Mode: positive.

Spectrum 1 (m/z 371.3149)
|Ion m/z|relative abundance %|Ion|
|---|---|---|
|55.055|8|C4H7+|
|57.070|22|C4H9+|
|71.086|29|C5H11+|
|83.049|6|C5H7O+|
|101.060|57|C5H9O2+|
|111.044|54|C6H7O2+|
|129.055|87|C6H9O3+|
|147.065|100|C6H11O4+|
Interpretation: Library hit: Di(2-ethylhexyl) adipate; C22H42O4; [M+H]+; CCCCC(CC)COC(=O)CCCCC(=O)OCC(CC)CCCC. Retention 12.2 min.

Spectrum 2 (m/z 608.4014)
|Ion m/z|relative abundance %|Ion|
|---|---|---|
|58.065|20|C3H8N+|
|86.060|11|C4H8NO+|
|100.112|16|C6H14N+|
|114.055|39|C5H8NO2+|
|157.097|37|C7H13N2O2+|
|166.122|6|C10H16NO+|
|175.108|14|C7H15N2O3+|
|182.118|5|C10H16NO2+|
|194.117|100|C11H16NO2+|
|212.128|11|C11H18NO3+|
|213.160|8|C11H21N2O2+|
|255.170|7|C13H23N2O3+|
|271.165|14|C13H23N2O4+|
|283.165|6|C14H23N2O4+|
|340.223|12|C17H30N3O4+|
|368.255|14|C19H34N3O4+|
|453.307|75|C23H41N4O5+|
|454.310|8||
|481.302|47|C24H41N4O6+|
|482.305|6||
|495.264|5||
|608.401|25|precursor|
Interpretation: Likely formula C31H53N5O7 ([M+H]+, ion C31H54N5O7+). Retention 12.2 min.
Candidates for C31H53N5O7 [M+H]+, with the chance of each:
- CCC(C)C1NC(=O)C2CCCN2C(=O)C(C(C)CC)OC(=O)CCNC(=O)C(C)N(C)C(=O)C(C(C)CC)N(C)C1=O 7%
- CCC(C)C1N=C(O)C2CCCN2C(=O)C(CC(C)C)OC(=O)CCN=C(O)C(C)N(C)C(=O)C(C(C)CC)N(C)C1=O 6%
- not listed 87%

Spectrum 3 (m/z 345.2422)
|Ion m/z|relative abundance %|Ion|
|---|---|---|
|67.054|23|C5H7+|
|81.070|26|C6H9+|
|84.960|34||
|95.049|100|C6H7O+|
|95.086|33|C7H11+|
|102.091|47||
|107.085|27|C8H11+|
|109.101|77|C8H13+|
|121.101|34|C9H13+|
|123.044|86|C7H7O2+|
|135.117|31|C10H15+|
|145.101|30|C11H13+|
|155.070|64|C8H11O3+|
|187.148|29|C14H19+|
|189.164|39|C14H21+|
|191.179|29|C14H23+|
|258.064|32||
|258.882|51||
|281.899|26||
|295.206|33|C21H27O+ (CH6O2 lost)|
|327.232|26|C22H31O2+ (H2O lost)|
|345.243|55|precursor|
Interpretation: The ion is C22H33O3+. Retention 12.2 min.

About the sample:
Organism: Alternaria
Instrument: Q Exactive
Method: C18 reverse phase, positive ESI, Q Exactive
Material: fungal culture extract
Extract: ethyl acetate
Time: 3 weeks
Project: Chemical and Genetic Fungal Diversity
Keywords: LCMS, ALTERNARIA
MassIVE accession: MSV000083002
